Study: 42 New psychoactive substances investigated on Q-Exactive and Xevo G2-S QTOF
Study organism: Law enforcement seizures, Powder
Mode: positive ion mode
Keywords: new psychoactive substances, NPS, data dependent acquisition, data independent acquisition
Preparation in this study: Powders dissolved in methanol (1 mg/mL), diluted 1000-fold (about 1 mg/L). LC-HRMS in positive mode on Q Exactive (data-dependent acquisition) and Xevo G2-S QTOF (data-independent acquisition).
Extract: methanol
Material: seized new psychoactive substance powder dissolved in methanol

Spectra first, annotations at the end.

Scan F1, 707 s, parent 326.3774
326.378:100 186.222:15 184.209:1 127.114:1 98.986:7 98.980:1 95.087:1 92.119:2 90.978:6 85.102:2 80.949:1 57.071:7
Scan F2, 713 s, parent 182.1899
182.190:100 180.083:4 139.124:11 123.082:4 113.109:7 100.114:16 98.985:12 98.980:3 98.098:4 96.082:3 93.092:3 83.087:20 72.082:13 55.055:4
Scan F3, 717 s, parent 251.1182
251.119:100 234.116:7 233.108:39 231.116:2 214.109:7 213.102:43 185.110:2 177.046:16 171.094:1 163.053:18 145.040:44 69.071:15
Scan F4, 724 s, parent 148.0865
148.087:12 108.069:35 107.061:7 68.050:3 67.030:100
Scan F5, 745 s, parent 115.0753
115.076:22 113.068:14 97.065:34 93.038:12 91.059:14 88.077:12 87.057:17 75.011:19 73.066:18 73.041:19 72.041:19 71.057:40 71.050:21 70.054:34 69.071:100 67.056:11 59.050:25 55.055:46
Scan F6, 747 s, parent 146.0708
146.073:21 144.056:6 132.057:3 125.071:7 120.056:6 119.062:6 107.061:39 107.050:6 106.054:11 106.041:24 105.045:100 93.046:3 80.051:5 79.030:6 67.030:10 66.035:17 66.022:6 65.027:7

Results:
F1 (326.3774): Composition C22H48N+; not identified further. Class: Organonitrogen compounds.
Fragment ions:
m/z 57.071 C4H9+
m/z 85.102 C6H13+
m/z 186.222 C12H28N+
m/z 326.378 C22H48N+ precursor
F2 (182.1899): Composition C12H24N+; not identified further. Estimated probability 0.99.
Fragment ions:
m/z 55.055 C4H7+
m/z 72.082 C4H10N+
m/z 83.087 C6H11+ (loss of C6H13N)
m/z 96.082 C6H10N+ (loss of C6H14)
m/z 98.098 C6H12N+ (loss of C6H12)
m/z 100.114 C6H14N+ (loss of C6H10)
m/z 182.190 C12H24N+ precursor
F3 (251.1182): The ion is best explained as C16H15N2O+.
Fragment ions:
m/z 69.071 C5H9+
m/z 145.040 C8H5N2O+
m/z 213.102 C13H13N2O+ (loss of C3H2)
m/z 233.108 C16H13N2+ (loss of H2O)
m/z 251.119 C16H15N2O+ precursor
F4 (148.0865): Composition C8H10N3+; not identified further.
Fragment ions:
m/z 67.030 C3H3N2+ (loss of C5H7N)
m/z 107.061 C6H7N2+ (loss of C2H3N)
m/z 148.087 C8H10N3+ precursor
F5 (115.0753): Ion C6H11O2+, likely [M+H]+ of C6H10O2; structure open.
Fragment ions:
m/z 55.055 C4H7+ (loss of C2H4O2)
m/z 59.050 C3H7O+ (loss of C3H4O)
m/z 67.056 C5H7+ (loss of CH4O2)
m/z 69.071 C5H9+ (loss of CH2O2)
m/z 71.050 C4H7O+ (loss of C2H4O)
m/z 73.066 C4H9O+ (loss of C2H2O)
m/z 97.065 C6H9O+ (loss of H2O)
m/z 115.076 C6H11O2+ precursor
F6 (146.0708): Composition C8H8N3+; not identified further. Estimated probability 0.95.
Fragment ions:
m/z 66.035 C4H4N+ (loss of C4H4N2)
m/z 67.030 C3H3N2+ (loss of C5H5N)
m/z 79.030 C4H3N2+ (loss of C4H5N)
m/z 80.051 C5H6N+ (loss of C3H2N2)
m/z 105.045 C6H5N2+ (loss of C2H3N)
m/z 106.041 C5H4N3+ (loss of C3H4)
m/z 107.061 C6H7N2+ (loss of C2HN)
m/z 119.062 C7H7N2+ (loss of HCN)
m/z 120.056 C6H6N3+ (loss of C2H2)
m/z 146.073 C8H8N3+ precursor
